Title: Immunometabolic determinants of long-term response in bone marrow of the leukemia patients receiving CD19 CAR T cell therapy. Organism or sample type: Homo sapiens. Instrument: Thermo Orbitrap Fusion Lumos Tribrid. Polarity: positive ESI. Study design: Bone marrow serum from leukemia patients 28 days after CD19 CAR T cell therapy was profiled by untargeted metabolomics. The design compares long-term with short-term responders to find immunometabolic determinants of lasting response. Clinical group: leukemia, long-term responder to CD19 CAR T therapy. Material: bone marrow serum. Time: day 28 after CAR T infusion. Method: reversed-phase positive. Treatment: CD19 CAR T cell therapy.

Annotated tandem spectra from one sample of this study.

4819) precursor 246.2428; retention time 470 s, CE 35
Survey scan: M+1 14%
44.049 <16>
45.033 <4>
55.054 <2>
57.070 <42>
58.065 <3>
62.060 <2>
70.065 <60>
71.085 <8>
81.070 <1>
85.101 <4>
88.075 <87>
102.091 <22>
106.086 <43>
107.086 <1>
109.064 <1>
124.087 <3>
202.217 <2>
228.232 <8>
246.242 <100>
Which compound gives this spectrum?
Ion formula C14H32NO2+; adduct and structure open.
Fragment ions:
- m/z 45.033 C2H5O+
- m/z 57.070 C4H9+ (loss of C10H23NO2)
- m/z 71.085 C5H11+ (loss of C9H21NO2)
- m/z 85.101 C6H13+ (loss of C8H19NO2)
- m/z 228.232 C14H30NO+ (loss of H2O)
- m/z 246.242 C14H32NO2+ precursor

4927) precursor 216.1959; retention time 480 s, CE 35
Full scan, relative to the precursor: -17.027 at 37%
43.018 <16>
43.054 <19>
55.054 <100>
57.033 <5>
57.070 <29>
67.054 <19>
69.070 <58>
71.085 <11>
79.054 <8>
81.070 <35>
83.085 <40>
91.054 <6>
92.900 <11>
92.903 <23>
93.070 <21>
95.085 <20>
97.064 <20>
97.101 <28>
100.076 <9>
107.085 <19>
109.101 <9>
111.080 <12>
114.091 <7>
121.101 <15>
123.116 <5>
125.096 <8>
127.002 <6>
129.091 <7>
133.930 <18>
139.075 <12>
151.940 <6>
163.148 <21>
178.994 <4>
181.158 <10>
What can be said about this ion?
Ion formula C12H26NO2+; adduct and structure open.
Fragment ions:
- m/z 43.018 C2H3O+ (loss of C10H23NO)
- m/z 43.054 C3H7+ (loss of C9H19NO2)
- m/z 55.054 C4H7+ (loss of C8H19NO2)
- m/z 57.033 C3H5O+ (loss of C9H21NO)
- m/z 57.070 C4H9+ (loss of C8H17NO2)
- m/z 67.054 C5H7+ (loss of C7H19NO2)
- m/z 69.070 C5H9+ (loss of C7H17NO2)
- m/z 71.085 C5H11+ (loss of C7H15NO2)
- m/z 79.054 C6H7+ (loss of C6H19NO2)
- m/z 81.070 C6H9+ (loss of C6H17NO2)
- m/z 83.085 C6H11+ (loss of C6H15NO2)
- m/z 91.054 C7H7+ (loss of C5H19NO2)
- m/z 93.070 C7H9+ (loss of C5H17NO2)
- m/z 95.085 C7H11+ (loss of C5H15NO2)
- m/z 97.064 C6H9O+ (loss of C6H17NO)
- m/z 97.101 C7H13+ (loss of C5H13NO2)
- m/z 100.076 C5H10NO+ (loss of C7H16O)
- m/z 107.085 C8H11+ (loss of C4H15NO2)
- m/z 109.101 C8H13+ (loss of C4H13NO2)
- m/z 111.080 C7H11O+ (loss of C5H15NO)
- m/z 114.091 C6H12NO+ (loss of C6H14O)
- m/z 121.101 C9H13+ (loss of C3H13NO2)
- m/z 123.116 C9H15+ (loss of C3H11NO2)
- m/z 129.091 C7H13O2+ (loss of C5H13N)
- m/z 163.148 C12H19+ (loss of 2 H2O + NH3)
- m/z 181.158 C12H21O+ (loss of H2O + NH3)

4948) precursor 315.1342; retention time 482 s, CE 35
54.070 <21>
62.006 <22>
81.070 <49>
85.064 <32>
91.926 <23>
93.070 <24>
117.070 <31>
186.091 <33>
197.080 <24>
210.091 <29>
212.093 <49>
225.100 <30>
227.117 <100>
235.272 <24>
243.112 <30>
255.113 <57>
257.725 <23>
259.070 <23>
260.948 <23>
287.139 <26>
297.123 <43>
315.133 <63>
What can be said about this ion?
Ion formula probably C17H19N2O4+.
Fragment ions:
- m/z 81.070 C6H9+
- m/z 85.064 C5H9O+
- m/z 93.070 C7H9+
- m/z 117.070 C9H9+ (loss of C8H10N2O4)
- m/z 186.091 C12H12NO+ (loss of C5H7NO3)
- m/z 197.080 C10H13O4+ (loss of C7H6N2)
- m/z 210.091 C14H12NO+ (loss of C3H7NO3)
- m/z 212.093 C13H12N2O+•
- m/z 227.117 C14H15N2O+ (loss of C3H4O3)
- m/z 243.112 C14H15N2O2+ (loss of C3H4O2)
- m/z 255.113 C15H15N2O2+ (loss of C2H4O2)
- m/z 259.070 C13H11N2O4+ (loss of C4H8)
- m/z 287.139 C16H19N2O3+ (loss of CO)
- m/z 297.123 C17H17N2O3+ (loss of H2O)
- m/z 315.133 C17H19N2O4+ precursor
